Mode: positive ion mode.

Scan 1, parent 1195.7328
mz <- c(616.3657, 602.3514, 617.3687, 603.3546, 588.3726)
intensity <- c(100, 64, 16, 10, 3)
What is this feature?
No confident match or formula. It comes off at 326 s.

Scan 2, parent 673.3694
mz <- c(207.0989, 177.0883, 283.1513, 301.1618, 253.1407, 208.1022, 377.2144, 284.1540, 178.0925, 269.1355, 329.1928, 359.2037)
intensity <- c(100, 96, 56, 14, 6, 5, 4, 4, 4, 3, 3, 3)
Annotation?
No confident match or formula. It comes off at 346 s.

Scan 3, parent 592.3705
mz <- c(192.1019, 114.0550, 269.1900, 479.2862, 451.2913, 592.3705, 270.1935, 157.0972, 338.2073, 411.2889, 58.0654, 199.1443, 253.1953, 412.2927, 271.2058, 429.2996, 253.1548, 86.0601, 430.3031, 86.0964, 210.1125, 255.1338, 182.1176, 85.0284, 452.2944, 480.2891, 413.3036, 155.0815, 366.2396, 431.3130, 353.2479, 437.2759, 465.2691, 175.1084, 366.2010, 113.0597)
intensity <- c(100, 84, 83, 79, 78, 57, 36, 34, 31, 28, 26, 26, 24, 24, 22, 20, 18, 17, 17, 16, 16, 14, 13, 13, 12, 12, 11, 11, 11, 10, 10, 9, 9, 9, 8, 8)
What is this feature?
Ion formula C30H50N5O7+; adduct and structure open. Class: Peptidomimetics. It comes off at 315 s.
Peak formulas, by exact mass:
- 592.3705: C30H50N5O7+ precursor
- 479.2862: C24H39N4O6+
- 451.2913: C23H39N4O5+
- 437.2759: C22H37N4O5+
- 431.3130: C22H43N2O6+
- 430.3031: C20H40N5O5+
- 429.2996: C27H41O4+
- 413.3036: C25H39N3O2+•
- 412.2927: C20H38N5O4+
- 411.2889: C27H39O3+
- 366.2396: C19H32N3O4+
- 353.2479: C24H33O2+
- 338.2073: C17H28N3O4+
- 271.2058: C19H27O+
- 269.1900: C19H25O+
- 255.1338: C12H19N2O4+
- 253.1953: C19H25+
- 253.1548: C13H21N2O3+
- 210.1125: C11H16NO3+
- 199.1443: C10H19N2O2+
- 192.1019: C11H14NO2+
- 182.1176: C10H16NO2+
- 175.1084: C7H15N2O3+
- 157.0972: C7H13N2O2+
- 155.0815: C7H11N2O2+
- 114.0550: C5H8NO2+
- 113.0597: C6H9O2+
- 86.0964: C5H12N+
- 86.0601: C4H8NO+
- 85.0284: C4H5O2+
- 58.0654: C3H8N+

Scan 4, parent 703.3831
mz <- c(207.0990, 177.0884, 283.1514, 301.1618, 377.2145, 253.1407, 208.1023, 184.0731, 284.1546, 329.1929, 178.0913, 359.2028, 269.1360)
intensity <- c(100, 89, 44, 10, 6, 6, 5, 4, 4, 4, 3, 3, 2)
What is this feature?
Unassigned. It comes off at 353 s.

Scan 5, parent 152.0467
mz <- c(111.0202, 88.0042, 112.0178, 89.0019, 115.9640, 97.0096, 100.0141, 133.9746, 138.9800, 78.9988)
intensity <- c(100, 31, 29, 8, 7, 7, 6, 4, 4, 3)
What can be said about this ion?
Unknown. It comes off at 553 s.

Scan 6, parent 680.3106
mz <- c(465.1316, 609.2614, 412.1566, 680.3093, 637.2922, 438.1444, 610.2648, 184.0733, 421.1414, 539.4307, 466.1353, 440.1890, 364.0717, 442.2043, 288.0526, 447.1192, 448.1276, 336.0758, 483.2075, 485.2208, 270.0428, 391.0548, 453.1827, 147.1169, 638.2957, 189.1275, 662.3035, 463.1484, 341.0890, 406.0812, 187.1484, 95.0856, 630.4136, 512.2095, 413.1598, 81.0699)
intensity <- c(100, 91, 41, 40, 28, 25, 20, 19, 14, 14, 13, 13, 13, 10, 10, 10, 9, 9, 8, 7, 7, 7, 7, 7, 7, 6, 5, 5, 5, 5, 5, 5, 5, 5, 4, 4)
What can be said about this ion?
Unassigned. It comes off at 466 s.

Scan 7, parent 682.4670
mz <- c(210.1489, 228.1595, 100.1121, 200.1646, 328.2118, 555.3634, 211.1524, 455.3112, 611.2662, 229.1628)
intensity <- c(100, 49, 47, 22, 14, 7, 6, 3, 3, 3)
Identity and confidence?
Ion formula C36H64N3O9+; adduct and structure open. Class: Peptidomimetics. It comes off at 494 s.
Peak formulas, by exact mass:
- 555.3634: C29H51N2O8+
- 328.2118: C17H30NO5+
- 228.1595: C12H22NO3+
- 210.1489: C12H20NO2+
- 200.1646: C11H22NO2+
- 100.1121: C6H14N+

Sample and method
Mass spectrometer: Q Exactive
Sample: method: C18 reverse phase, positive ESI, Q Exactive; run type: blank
Study: Chemical and Genetic Fungal Diversity
Repository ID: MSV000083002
